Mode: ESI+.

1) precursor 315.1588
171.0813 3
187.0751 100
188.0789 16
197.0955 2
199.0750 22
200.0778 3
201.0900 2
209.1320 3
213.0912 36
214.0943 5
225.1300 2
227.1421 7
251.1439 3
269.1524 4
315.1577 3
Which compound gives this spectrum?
The ion is C19H23O4+. Class: Prenol lipids. tR 298 s.
Peak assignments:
315.1577 = C19H23O4+ precursor
227.1421 = C16H19O+
213.0912 = C14H13O2+
199.0750 = C13H11O2+
187.0751 = C12H11O2+

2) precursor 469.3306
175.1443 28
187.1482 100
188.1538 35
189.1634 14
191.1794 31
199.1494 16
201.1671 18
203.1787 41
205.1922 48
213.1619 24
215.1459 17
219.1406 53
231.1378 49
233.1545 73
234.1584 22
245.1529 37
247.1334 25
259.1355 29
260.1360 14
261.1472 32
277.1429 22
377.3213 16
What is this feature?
The ion is C30H45O4+. tR 333 s.
Peak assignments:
377.3213 = C28H41+
277.1429 = C16H21O4+
261.1472 = C16H21O3+
247.1334 = C15H19O3+
245.1529 = C16H21O2+
233.1545 = C15H21O2+
231.1378 = C15H19O2+
203.1787 = C15H23+
191.1794 = C14H23+
189.1634 = C14H21+
187.1482 = C14H19+

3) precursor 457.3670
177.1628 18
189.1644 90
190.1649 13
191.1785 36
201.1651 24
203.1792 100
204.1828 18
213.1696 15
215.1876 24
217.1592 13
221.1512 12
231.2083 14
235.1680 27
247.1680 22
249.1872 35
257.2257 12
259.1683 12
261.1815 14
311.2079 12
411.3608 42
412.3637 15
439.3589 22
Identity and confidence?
The ion is C30H49O3+. Class: Prenol lipids. tR 370 s.
Peak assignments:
411.3608 = C29H47O+
259.1683 = C17H23O2+
257.2257 = C19H29+
247.1680 = C16H23O2+
235.1680 = C15H23O2+
217.1592 = C15H21O+
203.1792 = C15H23+
191.1785 = C14H23+
189.1644 = C14H21+
177.1628 = C13H21+
Ranked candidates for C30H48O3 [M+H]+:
6% Katonic acid, CC1(C(=O)O)CCC2(C)CCC3(C)C(=CCC4C5(C)CCC(O)C(C)(C)C5CCC43C)C2C1
3% Oleanolic acid, CC1(C)CCC2(C(=O)O)CCC3(C)C(=CCC4C5(C)CCC(O)C(C)(C)C5CCC43C)C2C1
3% Betulinic Acid, C=C(C)C1CCC2(C(=O)O)CCC3(C)C(CCC4C5(C)CCC(O)C(C)(C)C5CCC43C)C12
3% CC1CCC2(OC=O)CCC3(C)C(=CCC4C5(C)CCC(O)C(C)(C)C5CCC43C)C2C1C
85% none of these

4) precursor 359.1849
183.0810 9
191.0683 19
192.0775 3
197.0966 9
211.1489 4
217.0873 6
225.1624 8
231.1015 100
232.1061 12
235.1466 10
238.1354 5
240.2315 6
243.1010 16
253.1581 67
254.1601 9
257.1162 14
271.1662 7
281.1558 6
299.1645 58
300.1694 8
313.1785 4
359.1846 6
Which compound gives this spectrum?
C21H27O5+; most likely C21H26O5 as [M+H]+. No structure assigned. Class: Prenol lipids. tR 333 s.
Peak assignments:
359.1846 = C21H27O5+ precursor
299.1645 = C19H23O3+
257.1162 = C16H17O3+
253.1581 = C18H21O+
243.1010 = C15H15O3+
231.1015 = C14H15O3+
211.1489 = C16H19+
197.0966 = C14H13O+
183.0810 = C13H11O+
Ranked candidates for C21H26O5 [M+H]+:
8% COC(=O)C1(C)CCCC2(C)c3ccc(C(C)C(=O)O)cc3C(=O)CC12 (in silico)
3% COC(=O)C1(C)CCCC2(C)c3cc(OC)cc4c3C(CC12)OC(=O)C4
3% COC(=O)C(C)c1ccc2c(c1)C(=O)CC1C(C)(C(=O)O)CCCC21C (in silico)
86% none of these

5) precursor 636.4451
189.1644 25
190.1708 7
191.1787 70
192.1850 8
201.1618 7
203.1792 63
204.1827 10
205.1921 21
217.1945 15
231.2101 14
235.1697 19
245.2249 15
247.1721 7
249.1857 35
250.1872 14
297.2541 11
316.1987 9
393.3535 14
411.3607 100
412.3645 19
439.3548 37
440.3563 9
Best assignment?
CC1(C)CCC2(C(=O)OC3OC(CO)C(O)C(O)C3O)CCC3(C)C(=CCC4C5(C)CCC(O)C(C)(C)C5CCC43C)C2C1 or a close isomer (C36H58O8, [M+NH4]+). Class: Prenol lipids. tR 379 s.
Peak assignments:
439.3548 = C30H47O2+
411.3607 = C29H47O+
249.1857 = C16H25O2+
235.1697 = C15H23O2+
231.2101 = C17H27+
217.1945 = C16H25+
203.1792 = C15H23+
191.1787 = C14H23+
189.1644 = C14H21+

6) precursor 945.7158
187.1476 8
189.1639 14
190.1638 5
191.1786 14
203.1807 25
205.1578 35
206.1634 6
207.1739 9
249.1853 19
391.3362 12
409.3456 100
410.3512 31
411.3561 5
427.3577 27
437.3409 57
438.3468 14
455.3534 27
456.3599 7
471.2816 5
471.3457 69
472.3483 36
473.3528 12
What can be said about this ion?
The ion is C60H97O8+. Class: Prenol lipids. tR 403 s.
Peak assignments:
471.3457 = C30H47O4+
455.3534 = C30H47O3+
437.3409 = C30H45O2+
427.3577 = C29H47O2+
409.3456 = C29H45O+
391.3362 = C29H43+
249.1853 = C16H25O2+
207.1739 = C14H23O+
205.1578 = C14H21O+
191.1786 = C14H23+
189.1639 = C14H21+
187.1476 = C14H19+
Ranked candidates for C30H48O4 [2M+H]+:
30% Maslinic acid, CC1(C)CCC2(C(=O)O)CCC3(C)C(=CCC4C5(C)CC(O)C(O)C(C)(C)C5CCC43C)C2C1
24% Corosolic acid, CC1CCC2(C(=O)O)CCC3(C)C(=CCC4C5(C)CC(O)C(O)C(C)(C)C5CCC43C)C2C1C
46% none of these

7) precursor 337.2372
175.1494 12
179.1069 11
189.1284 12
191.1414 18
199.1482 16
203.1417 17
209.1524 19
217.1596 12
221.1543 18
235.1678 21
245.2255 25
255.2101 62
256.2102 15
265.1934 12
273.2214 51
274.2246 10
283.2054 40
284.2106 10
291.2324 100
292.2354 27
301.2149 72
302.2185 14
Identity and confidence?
C20H33O4+; most likely C20H32O4 as [M+H]+. No structure assigned. tR 358 s.
Peak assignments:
301.2149 = C20H29O2+
291.2324 = C19H31O2+
283.2054 = C20H27O+
273.2214 = C19H29O+
255.2101 = C19H27+
245.2255 = C18H29+
221.1543 = C14H21O2+
209.1524 = C13H21O2+
179.1069 = C11H15O2+

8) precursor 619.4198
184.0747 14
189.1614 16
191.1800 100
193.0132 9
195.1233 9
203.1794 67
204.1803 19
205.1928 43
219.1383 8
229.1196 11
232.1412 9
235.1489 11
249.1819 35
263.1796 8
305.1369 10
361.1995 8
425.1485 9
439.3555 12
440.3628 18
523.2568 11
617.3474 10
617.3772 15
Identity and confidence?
The ion is C36H59O8+. Class: Prenol lipids. tR 302 s.
Peak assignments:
440.3628 = C30H48O2+•
439.3555 = C30H47O2+
361.1995 = C21H29O5+
305.1369 = C17H21O5+
263.1796 = C20H23+
235.1489 = C18H19+
219.1383 = C14H19O2+
203.1794 = C15H23+
195.1233 = C8H19O5+
193.0132 = C9H5O5+
191.1800 = C14H23+
Ranked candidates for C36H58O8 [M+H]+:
19% Vitalboside A, CC1(C)CCC2(C(=O)O)CCC3(C)C(=CCC4C5(C)CCC(OC6OC(CO)C(O)C(O)C6O)C(C)(C)C5CCC43C)C2C1
4% CC1(C)CCC2(C(=O)OC3OC(CO)C(O)C(O)C3O)CCC3(C)C(=CCC4C5(C)CCC(O)C(C)(C)C5CCC43C)C2C1
3% CC1CCC2(C(=O)OC3OC(CO)C(O)C(O)C3O)CCC3(C)C(=CCC4C5(C)CCC(O)C(C)(C)C5CCC43C)C2C1C
3% CC1CCC2(C(=O)O)CCC3(C)C(=CCC4C5(C)CCC(OC6OC(CO)C(O)C(O)C6O)C(C)(C)C5CCC43C)C2C1C
71% none of these

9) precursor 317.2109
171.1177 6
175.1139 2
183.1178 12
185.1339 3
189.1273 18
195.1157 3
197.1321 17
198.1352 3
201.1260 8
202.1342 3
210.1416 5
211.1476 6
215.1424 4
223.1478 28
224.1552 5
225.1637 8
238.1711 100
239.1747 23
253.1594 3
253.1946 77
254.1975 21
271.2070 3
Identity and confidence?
C20H29O3+; most likely C20H28O3 as [M+H]+. No structure assigned. Class: Prenol lipids. tR 331 s.
Peak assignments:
253.1946 = C19H25+
238.1711 = C18H22+•
225.1637 = C17H21+
223.1478 = C17H19+
215.1424 = C15H19O+
211.1476 = C16H19+
197.1321 = C15H17+
189.1273 = C13H17O+
Ranked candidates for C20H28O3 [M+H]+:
24% CC(C)(O)c1ccc2c(c1)CCC1C(C)(C(=O)O)CCCC21C
4% Majusanic acid E, CC(CO)c1ccc2c(c1)CCC1C(C)(C(=O)O)CCCC21C
4% CC(C)c1ccc2c(c1)C(O)CC1C(C)(C(=O)O)CCCC21C
68% none of these

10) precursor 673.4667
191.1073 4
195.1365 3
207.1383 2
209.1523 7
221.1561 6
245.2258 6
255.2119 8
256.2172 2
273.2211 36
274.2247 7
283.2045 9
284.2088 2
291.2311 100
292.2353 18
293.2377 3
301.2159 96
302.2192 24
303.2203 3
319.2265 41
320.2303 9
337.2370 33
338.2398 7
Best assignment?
The ion is C40H65O8+. tR 359 s.
Peak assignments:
337.2370 = C20H33O4+
319.2265 = C20H31O3+
301.2159 = C20H29O2+
291.2311 = C19H31O2+
283.2045 = C20H27O+
273.2211 = C19H29O+
245.2258 = C18H29+

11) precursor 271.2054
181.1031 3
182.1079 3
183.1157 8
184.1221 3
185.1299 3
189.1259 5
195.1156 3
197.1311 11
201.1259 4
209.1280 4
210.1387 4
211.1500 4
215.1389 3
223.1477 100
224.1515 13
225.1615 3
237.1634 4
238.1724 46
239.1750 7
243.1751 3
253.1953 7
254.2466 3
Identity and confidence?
The ion is C19H27O+. May be an in-source fragment. tR 330 s.
Peak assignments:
253.1953 = C19H25+
238.1724 = C18H22+•
223.1477 = C17H19+
183.1157 = C14H15+

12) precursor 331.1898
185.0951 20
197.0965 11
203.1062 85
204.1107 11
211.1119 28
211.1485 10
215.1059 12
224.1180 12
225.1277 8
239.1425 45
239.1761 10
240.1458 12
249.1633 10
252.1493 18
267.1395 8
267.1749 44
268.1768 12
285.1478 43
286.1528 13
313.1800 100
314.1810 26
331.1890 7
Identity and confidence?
The ion is C20H27O4+. Class: Prenol lipids. tR 291 s.
Peak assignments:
331.1890 = C20H27O4+ precursor
313.1800 = C20H25O3+
285.1478 = C18H21O3+
267.1749 = C19H23O+
249.1633 = C19H21+
239.1425 = C17H19O+
225.1277 = C16H17O+
215.1059 = C14H15O2+
211.1485 = C16H19+
211.1119 = C15H15O+
203.1062 = C13H15O2+
197.0965 = C14H13O+
185.0951 = C13H13O+

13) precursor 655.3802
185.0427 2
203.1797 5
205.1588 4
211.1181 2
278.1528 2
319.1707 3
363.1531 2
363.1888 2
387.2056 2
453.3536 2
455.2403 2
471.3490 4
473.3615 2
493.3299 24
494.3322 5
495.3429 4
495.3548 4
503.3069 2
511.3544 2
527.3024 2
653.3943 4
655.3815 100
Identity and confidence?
C36H56NaO9+; most likely C36H56O9 as [M+Na]+. No structure assigned. tR 324 s.
Peak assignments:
655.3815 = C36H56NaO9+ precursor
527.3024 = C31H43O7+
495.3429 = C30H48NaO4+
453.3536 = C25H50NaO5+
211.1181 = C8H19O6+
205.1588 = C14H21O+
203.1797 = C15H23+
185.0427 = C6H10NaO5+

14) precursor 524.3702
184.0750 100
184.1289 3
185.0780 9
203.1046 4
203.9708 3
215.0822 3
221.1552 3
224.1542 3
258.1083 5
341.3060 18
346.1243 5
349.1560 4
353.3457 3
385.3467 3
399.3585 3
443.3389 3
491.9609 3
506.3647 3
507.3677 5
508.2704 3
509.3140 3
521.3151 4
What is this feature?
The ion is C26H55NO7P+. Class: Glycerophospholipids. tR 430 s.
Peak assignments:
341.3060 = C21H41O3+
184.0750 = C12H10NO+

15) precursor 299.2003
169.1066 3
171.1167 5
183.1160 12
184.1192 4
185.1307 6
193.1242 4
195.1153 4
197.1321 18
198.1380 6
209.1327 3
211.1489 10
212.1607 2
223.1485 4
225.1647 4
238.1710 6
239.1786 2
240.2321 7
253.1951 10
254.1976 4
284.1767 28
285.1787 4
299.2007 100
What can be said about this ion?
The ion is C20H27O2+. tR 330 s.
Peak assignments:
299.2007 = C20H27O2+ precursor
284.1767 = C19H24O2+•
253.1951 = C19H25+
239.1786 = C18H23+
238.1710 = C18H22+•
223.1485 = C17H19+
211.1489 = C16H19+
209.1327 = C16H17+
197.1321 = C15H17+
183.1160 = C14H15+
171.1167 = C13H15+

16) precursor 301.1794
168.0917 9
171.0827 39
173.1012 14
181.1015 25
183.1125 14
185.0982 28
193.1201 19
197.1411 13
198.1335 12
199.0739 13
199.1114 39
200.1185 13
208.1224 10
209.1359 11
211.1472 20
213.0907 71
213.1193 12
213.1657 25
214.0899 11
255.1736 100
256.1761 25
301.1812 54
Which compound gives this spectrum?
The ion is C19H25O3+. tR 246 s.
Peak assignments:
301.1812 = C19H25O3+ precursor
255.1736 = C18H23O+
213.0907 = C14H13O2+
211.1472 = C16H19+
200.1185 = C14H16O+•
199.1114 = C14H15O+
181.1015 = C14H13+

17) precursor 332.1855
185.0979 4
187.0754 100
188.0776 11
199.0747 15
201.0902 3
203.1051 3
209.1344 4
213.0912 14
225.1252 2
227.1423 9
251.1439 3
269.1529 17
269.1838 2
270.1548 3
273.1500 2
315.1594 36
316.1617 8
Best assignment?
C19H26NO4+; most likely C19H22O4 as [M+NH4]+. No structure assigned. tR 299 s.
Peak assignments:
315.1594 = C19H23O4+
269.1529 = C18H21O2+
227.1423 = C16H19O+
213.0912 = C14H13O2+
199.0747 = C13H11O2+
187.0754 = C12H11O2+
Ranked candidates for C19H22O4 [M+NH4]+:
47% CC(=O)c1ccc2c(c1)C(=O)CC1C(C)(C(=O)O)CCCC21C
53% none of these

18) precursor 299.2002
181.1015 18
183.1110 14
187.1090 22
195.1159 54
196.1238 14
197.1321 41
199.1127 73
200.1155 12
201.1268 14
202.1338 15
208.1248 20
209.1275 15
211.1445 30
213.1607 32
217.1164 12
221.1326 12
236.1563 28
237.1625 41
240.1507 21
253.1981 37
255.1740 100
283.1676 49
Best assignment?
The ion is C20H27O2+. tR 290 s.
Peak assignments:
255.1740 = C18H23O+
240.1507 = C17H20O+•
237.1625 = C18H21+
236.1563 = C18H20+•
221.1326 = C17H17+
208.1248 = C16H16+•
201.1268 = C14H17O+
197.1321 = C15H17+
196.1238 = C15H16+•
195.1159 = C15H15+
181.1015 = C14H13+

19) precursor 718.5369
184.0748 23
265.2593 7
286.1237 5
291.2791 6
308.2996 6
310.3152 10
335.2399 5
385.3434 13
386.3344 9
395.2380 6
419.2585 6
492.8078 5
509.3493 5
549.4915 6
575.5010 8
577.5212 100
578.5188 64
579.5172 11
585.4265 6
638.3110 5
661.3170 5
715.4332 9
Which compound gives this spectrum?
The ion is C39H77NO8P+. Class: Glycerophospholipids. tR 440 s.
Peak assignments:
585.4265 = C33H62O6P+
577.5212 = C37H69O4+
575.5010 = C37H67O4+
184.0748 = C12H10NO+

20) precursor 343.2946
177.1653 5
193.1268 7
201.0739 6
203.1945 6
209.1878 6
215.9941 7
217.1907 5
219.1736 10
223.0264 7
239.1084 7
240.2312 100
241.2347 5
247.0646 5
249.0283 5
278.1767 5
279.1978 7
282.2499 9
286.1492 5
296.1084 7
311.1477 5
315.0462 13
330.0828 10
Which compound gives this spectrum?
The ion is C19H39N2O3+. Class: Carboxylic acids and derivatives. tR 312 s.
Peak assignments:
240.2312 = C15H30NO+
217.1907 = C11H25N2O2+

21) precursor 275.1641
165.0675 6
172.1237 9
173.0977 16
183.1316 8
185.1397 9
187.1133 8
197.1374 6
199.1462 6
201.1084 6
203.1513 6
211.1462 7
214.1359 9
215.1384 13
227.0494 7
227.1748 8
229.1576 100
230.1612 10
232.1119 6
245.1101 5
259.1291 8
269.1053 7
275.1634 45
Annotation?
The ion is C17H23O3+. tR 291 s.
Peak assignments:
275.1634 = C17H23O3+ precursor
229.1576 = C16H21O+
Ranked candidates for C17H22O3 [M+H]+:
6% CC1(C(=O)O)CCCC2(C)C3=CC(=O)CCC3=CCC12
4% Podocarpic acid, CC1(C(=O)O)CCCC2(C)c3cc(O)ccc3CCC12
90% none of these

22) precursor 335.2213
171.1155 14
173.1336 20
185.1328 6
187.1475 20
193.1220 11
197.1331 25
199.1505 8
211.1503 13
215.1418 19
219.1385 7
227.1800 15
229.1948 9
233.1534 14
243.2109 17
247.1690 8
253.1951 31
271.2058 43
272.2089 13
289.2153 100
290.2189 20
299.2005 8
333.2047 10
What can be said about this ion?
C20H31O4+; most likely C20H30O4 as [M+H]+. No structure assigned. tR 277 s.
Peak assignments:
299.2005 = C20H27O2+
289.2153 = C19H29O2+
271.2058 = C19H27O+
253.1951 = C19H25+
247.1690 = C16H23O2+
243.2109 = C18H27+
233.1534 = C15H21O2+
229.1948 = C17H25+
227.1800 = C17H23+
219.1385 = C14H19O2+
215.1418 = C15H19O+
193.1220 = C12H17O2+
187.1475 = C14H19+
185.1328 = C14H17+

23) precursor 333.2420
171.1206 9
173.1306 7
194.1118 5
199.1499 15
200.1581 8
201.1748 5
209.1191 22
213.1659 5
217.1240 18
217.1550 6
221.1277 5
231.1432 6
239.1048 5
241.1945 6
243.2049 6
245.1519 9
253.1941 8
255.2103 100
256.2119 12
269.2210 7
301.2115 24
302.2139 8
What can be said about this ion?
The ion is C21H33O3+. tR 406 s.
Peak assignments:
255.2103 = C19H27+
253.1941 = C19H25+
241.1945 = C18H25+

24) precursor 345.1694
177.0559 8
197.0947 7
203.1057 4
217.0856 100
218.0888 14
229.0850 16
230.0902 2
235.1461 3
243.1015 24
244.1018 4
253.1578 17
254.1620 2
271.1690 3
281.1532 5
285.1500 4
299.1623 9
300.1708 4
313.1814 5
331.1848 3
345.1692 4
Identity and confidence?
C20H25O5+; most likely C20H24O5 as [M+H]+. No structure assigned. Class: Prenol lipids. tR 291 s.
Peak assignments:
345.1692 = C20H25O5+ precursor
281.1532 = C19H21O2+
253.1578 = C18H21O+
243.1015 = C15H15O3+
229.0850 = C14H13O3+
217.0856 = C13H13O3+
203.1057 = C13H15O2+
Ranked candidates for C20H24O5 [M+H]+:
14% CC(C(=O)O)c1ccc2c(c1)C(=O)CC1C(C)(C(=O)O)CCCC21C (in silico)
5% CC1(C(=O)O)CCCC2(C)C3=C(CCC12)C(=O)C1=C(CC3)C(=O)OC1
81% none of these

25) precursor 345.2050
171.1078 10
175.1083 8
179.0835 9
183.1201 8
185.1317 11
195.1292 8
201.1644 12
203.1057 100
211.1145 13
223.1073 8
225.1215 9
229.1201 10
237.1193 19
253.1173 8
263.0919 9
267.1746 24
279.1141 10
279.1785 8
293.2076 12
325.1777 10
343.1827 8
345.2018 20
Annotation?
The ion is C21H29O4+. tR 338 s.
Peak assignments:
345.2018 = C21H29O4+ precursor
267.1746 = C19H23O+
203.1057 = C13H15O2+
201.1644 = C15H21+
185.1317 = C14H17+

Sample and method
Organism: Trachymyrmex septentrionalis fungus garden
Acquired on: maXis
Extract: dichloromethane/methanol
Method: C18 reversed phase, ESI, maXis Q-TOF
Material: fungus garden
Data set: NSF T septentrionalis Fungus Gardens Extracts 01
